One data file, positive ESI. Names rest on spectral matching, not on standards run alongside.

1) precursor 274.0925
60.0449:21[C2H6NO+] 103.0391:7[C4H7O3+] 110.0603:7[C6H8NO+] 120.0445:8[C7H6NO+] 121.0285:100[C7H5O2+] 122.0602:8[C7H8NO+] 123.0442:8[C7H7O2+] 138.0551:9[C7H8NO2+] 150.0552:14[C8H8NO2+] 151.0392:21[C8H7O3+] 166.0502:10[C8H8NO3+] 167.0341:45[C8H7O4+] 172.0606:10[C7H10NO4+] 178.0501:9[C9H8NO3+] 179.0341:19[C9H7O4+] 196.0606:15[C9H10NO4+] 197.0446:34[C9H9O5+] 214.0713:10[C9H12NO5+] 228.1135:74 232.0816:8[C9H14NO6+] 256.1078:21 274.0920:17[C11H16NO7+ (precursor)]
Result: Ion C11H16NO7+, likely [M+H-2H2O]+ of C11H19NO9; structure open. Likely class: Organooxygen compounds. Elutes at 142 s.
Chance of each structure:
- N-acetylneuraminate, CC(=O)NC1C(O)CC(O)(C(=O)O)OC1C(O)C(O)CO as [M+H-2H2O]+ (0.30)
- 5-N-Acetyl-2-deoxy-2,3-didehydro-neuraminic acid, CC(=O)NC1C(O)C=C(C(=O)O)OC1C(O)C(O)CO as [M+H-H2O]+ (0.21)
- N-acetyl-2,7-anhydro-alpha-neuraminic acid, CC(=O)NC1C(O)CC2(C(=O)O)OC(C(O)CO)C1O2 as [M+H-H2O]+ (0.04)
- CC(=O)NC1C2CC(O)(OC1C(O)C(O)CO)C(=O)O2 as [M+H-H2O]+ (0.04)
- none of these (0.41)

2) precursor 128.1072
60.0449:4[C2H6NO+] 69.0703:18[C5H9+] 82.0654:44[C5H8N+] 86.0966:100[C5H12N+] 128.1071:16[C7H14NO+ (precursor)]
Result: Ion formula C7H14NO+; adduct and structure open. Elutes at 132 s.

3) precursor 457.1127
57.0340:12[C3H5O+] 69.0339:13[C4H5O+] 70.0655:52[C4H8N+] 71.0495:11[C4H7O+] 72.0811:28[C4H10N+] 81.0337:33[C5H5O+] 84.0810:17[C5H10N+] 86.0966:17 98.9843:16[H4O4P+] 99.0442:24[C5H7O2+] 116.0707:13[C5H10NO2+] 117.0547:25[C5H9O3+] 129.1023:14 213.1235:21 243.0880:85[C12H11N4O2+] 341.1248:17 359.1355:67[C17H19N4O5+] 396.0960:15[C16H19N3O7P+] 414.1065:13[C16H21N3O8P+] 421.0912:12[C17H18N4O7P+] 439.1018:100[C17H20N4O8P+] 457.1124:27[C17H22N4O9P+ (precursor)]
Result: [M+H]+ of C17H21N4O9P. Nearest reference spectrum flavin mononucleotide, Cc1cc2nc3c(=O)[nH]c(=O)nc-3n(CC(O)C(O)C(O)COP(=O)(O)O)c2cc1C; the fit is partial, so an isomer is as likely. Compound class: Flavin nucleotides. Elutes at 137 s.

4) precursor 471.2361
70.0655:100[C4H8N+] 72.0811:9[C4H10N+] 84.0446:7[C4H6NO+] 84.0809:24[C5H10N+] 86.0966:21[C5H12N+] 110.0714:84[C5H8N3+] 120.0808:27[C8H10N+] 129.1023:9[C6H13N2O+] 217.1337:42[C13H17N2O+] 235.1192:51[C11H15N4O2+] 237.1237:24[C12H17N2O3+] 245.1287:26[C14H17N2O2+] 334.1765:39[C17H24N3O4+] 364.1772:36[C20H22N5O2+] 453.2249:23[C23H29N6O4+] 471.2367:11[C23H31N6O5+ (precursor)]
Result: Ion C23H31N6O5+, likely [M+H]+ of C23H30N6O5; structure open. Elutes at 137 s.
Chance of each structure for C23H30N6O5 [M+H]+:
- CC(NC(=O)C(Cc1ccccc1)NC(=O)C1CCCN1C(=O)C(N)Cc1cnc[nH]1)C(=O)O (in silico) (0.21)
- none of these (0.79)

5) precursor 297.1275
56.0501:35[C3H6N+] 61.0112:11[C2H5S+] 70.0655:38[C4H8N+] 84.0810:8[C5H10N+] 86.0966:13[C5H12N+] 87.0555:8 88.0395:36 104.0530:100[C4H10NS+] 110.0714:22 116.0708:25[C5H10NO2+] 120.0809:16[C8H10N+] 166.0865:14[C9H12NO2+] 233.1401:10 249.1240:4[C13H17N2O3+] 251.1505:5 261.1350:6
Result: Level 3: C14H20N2O3S | [M+H]+ | H-Met-Phe-OH or isomer | CSCCC(N)C(=O)NC(Cc1ccccc1)C(=O)O. Elutes at 142 s.

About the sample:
Organism listed for the study: Bacteria
Mass spectrometer: Q Exactive
Preparation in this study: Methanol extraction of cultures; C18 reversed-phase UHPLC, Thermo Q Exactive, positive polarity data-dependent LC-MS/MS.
Strain: JB182
Treatment: iron added
Study: Cheese culture extracts 20190516
Tags: cheese, bacteria, siderophore
